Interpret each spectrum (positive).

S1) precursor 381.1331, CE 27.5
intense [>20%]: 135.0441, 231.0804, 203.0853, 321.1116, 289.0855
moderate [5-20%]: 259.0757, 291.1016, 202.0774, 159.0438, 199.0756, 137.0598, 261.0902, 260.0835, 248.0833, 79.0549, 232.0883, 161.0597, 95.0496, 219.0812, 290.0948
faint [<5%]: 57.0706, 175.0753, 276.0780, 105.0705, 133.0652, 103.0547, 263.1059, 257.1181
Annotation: The ion is C22H21O6+. Estimated probability 1.00.
Assigned peaks: 321.1116 C20H17O4+; 291.1016 C19H15O3+; 289.0855 C19H13O3+; 259.0757 C18H11O2+; 231.0804 C17H11O+; 219.0812 C16H11O+; 203.0853 C16H11+; 202.0774 C16H10+•; 199.0756 C13H11O2+; 175.0753 C11H11O2+; 161.0597 C10H9O2+; 159.0438 C10H7O2+; 137.0598 C8H9O2+; 135.0441 C8H7O2+; 95.0496 C6H7O+; 79.0549 C6H7+; 57.0706 C4H9+

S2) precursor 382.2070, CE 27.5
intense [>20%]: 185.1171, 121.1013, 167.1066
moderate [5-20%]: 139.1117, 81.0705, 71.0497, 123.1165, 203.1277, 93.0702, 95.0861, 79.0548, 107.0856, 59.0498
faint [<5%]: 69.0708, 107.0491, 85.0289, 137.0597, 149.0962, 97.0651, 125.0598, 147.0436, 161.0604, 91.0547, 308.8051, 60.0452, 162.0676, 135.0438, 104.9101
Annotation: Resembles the [M+NH4]+ spectrum of a known compound (CC1=C(COC2OC(CO)C(O)C(O)C2O)C(C(CO)C(=O)O)CC1, m/z 380.1915); the precursor differs by +H2. So [M+NH4]+ of C16H28O9. The link is tentative. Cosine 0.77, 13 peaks.
Assigned peaks: 185.1171 C10H17O3+; 167.1066 C10H15O2+; 149.0962 C10H13O+; 139.1117 C9H15O+; 123.1165 C9H15+; 121.1013 C9H13+; 107.0856 C8H11+; 97.0651 C6H9O+; 95.0861 C7H11+; 93.0702 C7H9+; 91.0547 C7H7+; 81.0705 C6H9+; 79.0548 C6H7+; 69.0708 C5H9+

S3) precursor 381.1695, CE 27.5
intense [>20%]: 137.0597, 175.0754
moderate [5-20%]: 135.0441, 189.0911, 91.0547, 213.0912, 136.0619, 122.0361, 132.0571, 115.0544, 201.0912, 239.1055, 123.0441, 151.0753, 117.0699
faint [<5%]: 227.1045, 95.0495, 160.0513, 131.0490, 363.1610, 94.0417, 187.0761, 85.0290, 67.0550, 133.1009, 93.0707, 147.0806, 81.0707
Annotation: The ion is C23H25O5+. Estimated probability 0.99.
Assigned peaks: 213.0912 C14H13O2+; 201.0912 C13H13O2+; 189.0911 C12H13O2+; 175.0754 C11H11O2+; 151.0753 C9H11O2+; 137.0597 C8H9O2+; 135.0441 C8H7O2+; 131.0490 C9H7O+; 123.0441 C7H7O2+; 117.0699 C9H9+; 115.0544 C9H7+; 95.0495 C6H7O+; 91.0547 C7H7+

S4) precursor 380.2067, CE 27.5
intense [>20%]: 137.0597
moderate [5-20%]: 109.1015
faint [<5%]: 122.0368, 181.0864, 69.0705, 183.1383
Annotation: The ion is C20H30NO6+. Class: Dibenzylbutane lignans. Estimated probability 1.00.
Assigned peaks: 181.0864 C10H13O3+; 137.0597 C8H9O2+; 109.1015 C8H13+

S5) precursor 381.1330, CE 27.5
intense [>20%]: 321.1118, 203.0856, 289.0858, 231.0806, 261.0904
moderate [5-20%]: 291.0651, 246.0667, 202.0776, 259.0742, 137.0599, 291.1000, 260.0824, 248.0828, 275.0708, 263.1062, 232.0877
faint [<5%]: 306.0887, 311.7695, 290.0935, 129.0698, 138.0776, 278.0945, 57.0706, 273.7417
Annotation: The ion is C22H21O6+. Estimated probability 0.95.
Chance of each structure: 0.07 COc1cc(C2Oc3c(OC)cc(C=CC=O)cc3C2COC(C)=O)ccc1O as [M+H-H2O]+; 0.04 COc1cc(-c2c(C)c(COC(C)=O)cc3ccc4c(c23)OCO4)ccc1O as [M+H]+ (in silico); 0.89 not listed
Assigned peaks: 321.1118 C20H17O4+; 291.0651 C18H11O4+; 289.0858 C19H13O3+; 275.0708 C18H11O3+; 263.1062 C18H15O2+; 261.0904 C18H13O2+; 231.0806 C17H11O+; 203.0856 C16H11+; 202.0776 C16H10+•; 137.0599 C8H9O2+

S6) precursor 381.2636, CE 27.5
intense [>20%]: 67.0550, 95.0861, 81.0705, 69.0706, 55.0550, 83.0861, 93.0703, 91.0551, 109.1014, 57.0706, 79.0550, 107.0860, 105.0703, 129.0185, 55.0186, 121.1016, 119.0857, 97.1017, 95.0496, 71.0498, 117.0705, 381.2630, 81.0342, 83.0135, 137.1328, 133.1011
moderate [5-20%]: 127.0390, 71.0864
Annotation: The ion is C22H37O5+. Estimated probability 0.97.
Assigned peaks: 381.2630 C22H37O5+ precursor; 137.1328 C10H17+; 133.1011 C10H13+; 129.0185 C5H5O4+; 127.0390 C6H7O3+; 121.1016 C9H13+; 119.0857 C9H11+; 117.0705 C9H9+; 109.1014 C8H13+; 107.0860 C8H11+; 105.0703 C8H9+; 97.1017 C7H13+; 95.0861 C7H11+; 95.0496 C6H7O+; 93.0703 C7H9+; 91.0551 C7H7+; 83.0861 C6H11+; 83.0135 C4H3O2+; 81.0705 C6H9+; 81.0342 C5H5O+; 79.0550 C6H7+; 71.0864 C5H11+; 71.0498 C4H7O+; 69.0706 C5H9+; 67.0550 C5H7+; 57.0706 C4H9+; 55.0550 C4H7+; 55.0186 C3H3O+

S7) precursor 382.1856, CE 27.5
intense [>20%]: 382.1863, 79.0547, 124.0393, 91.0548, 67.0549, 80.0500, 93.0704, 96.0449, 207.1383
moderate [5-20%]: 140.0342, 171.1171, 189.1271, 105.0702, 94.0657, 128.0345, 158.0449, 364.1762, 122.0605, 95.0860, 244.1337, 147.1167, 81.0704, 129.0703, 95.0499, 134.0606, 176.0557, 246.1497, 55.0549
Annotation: Best ion formula, uncertain: C19H28NO7+. Estimated probability 0.81.
Assigned peaks: 382.1863 C19H28NO7+ precursor; 364.1762 C19H26NO6+; 246.1497 C15H20NO2+; 244.1337 C15H18NO2+; 207.1383 C13H19O2+; 189.1271 C13H17O+; 176.0557 C6H10NO5+; 171.1171 C13H15+; 158.0449 C6H8NO4+; 147.1167 C11H15+; 140.0342 C6H6NO3+; 134.0606 C8H8NO+; 129.0703 C10H9+; 128.0345 C5H6NO3+; 124.0393 C6H6NO2+; 122.0605 C7H8NO+; 105.0702 C8H9+; 96.0449 C5H6NO+; 95.0860 C7H11+; 95.0499 C6H7O+; 94.0657 C6H8N+; 93.0704 C7H9+; 91.0548 C7H7+; 81.0704 C6H9+; 80.0500 C5H6N+; 79.0547 C6H7+; 67.0549 C5H7+; 55.0549 C4H7+

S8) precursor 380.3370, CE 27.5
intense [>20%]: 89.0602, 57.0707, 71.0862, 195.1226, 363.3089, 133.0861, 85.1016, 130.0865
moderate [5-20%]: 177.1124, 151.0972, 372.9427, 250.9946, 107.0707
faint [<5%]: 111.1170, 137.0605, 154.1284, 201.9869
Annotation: The ion is C20H46NO5+. Class: Organooxygen compounds. Estimated probability 1.00.
Assigned peaks: 195.1226 C8H19O5+; 151.0972 C6H15O4+; 111.1170 C8H15+; 107.0707 C4H11O3+; 85.1016 C6H13+; 71.0862 C5H11+; 57.0707 C4H9+

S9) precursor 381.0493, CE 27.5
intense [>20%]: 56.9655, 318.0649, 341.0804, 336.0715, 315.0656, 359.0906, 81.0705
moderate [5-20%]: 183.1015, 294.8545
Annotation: No annotation.

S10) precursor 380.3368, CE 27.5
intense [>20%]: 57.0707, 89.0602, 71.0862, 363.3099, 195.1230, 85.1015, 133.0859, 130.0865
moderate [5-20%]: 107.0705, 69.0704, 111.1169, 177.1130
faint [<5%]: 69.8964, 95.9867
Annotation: The ion is C20H46NO5+. Class: Organooxygen compounds. Estimated probability 1.00.
Assigned peaks: 363.3099 C20H43O5+; 195.1230 C8H19O5+; 111.1169 C8H15+; 107.0705 C4H11O3+; 85.1015 C6H13+; 71.0862 C5H11+; 69.0704 C5H9+; 57.0707 C4H9+

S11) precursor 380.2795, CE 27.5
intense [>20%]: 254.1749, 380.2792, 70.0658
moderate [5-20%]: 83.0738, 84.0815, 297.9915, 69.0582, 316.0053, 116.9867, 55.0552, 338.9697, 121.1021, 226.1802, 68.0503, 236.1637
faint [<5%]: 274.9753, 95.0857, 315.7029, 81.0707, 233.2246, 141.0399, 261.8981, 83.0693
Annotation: The ion is C22H38NO4+. Estimated probability 0.94.
Assigned peaks: 380.2792 C22H38NO4+ precursor; 254.1749 C14H24NO3+; 226.1802 C13H24NO2+; 121.1021 C9H13+; 95.0857 C7H11+; 84.0815 C5H10N+; 81.0707 C6H9+; 70.0658 C4H8N+; 68.0503 C4H6N+; 55.0552 C4H7+

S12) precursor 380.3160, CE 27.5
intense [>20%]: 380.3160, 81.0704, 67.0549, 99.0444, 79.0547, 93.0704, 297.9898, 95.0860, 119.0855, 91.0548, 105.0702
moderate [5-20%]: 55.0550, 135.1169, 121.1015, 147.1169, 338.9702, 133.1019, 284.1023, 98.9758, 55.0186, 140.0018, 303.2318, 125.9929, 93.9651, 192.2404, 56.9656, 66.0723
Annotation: The ion is C23H42NO3+. Estimated probability 0.99.
Assigned peaks: 380.3160 C23H42NO3+ precursor; 303.2318 C20H31O2+; 147.1169 C11H15+; 135.1169 C10H15+; 133.1019 C10H13+; 121.1015 C9H13+; 119.0855 C9H11+; 105.0702 C8H9+; 99.0444 C5H7O2+; 95.0860 C7H11+; 93.0704 C7H9+; 91.0548 C7H7+; 81.0704 C6H9+; 79.0547 C6H7+; 67.0549 C5H7+; 55.0550 C4H7+; 55.0186 C3H3O+

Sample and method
Organism listed for the study: Ginkgo biloba
MS platform: Q Exactive
Project: Reference metabolome of Ginkgo biloba, several tissues, redundant spectra removed
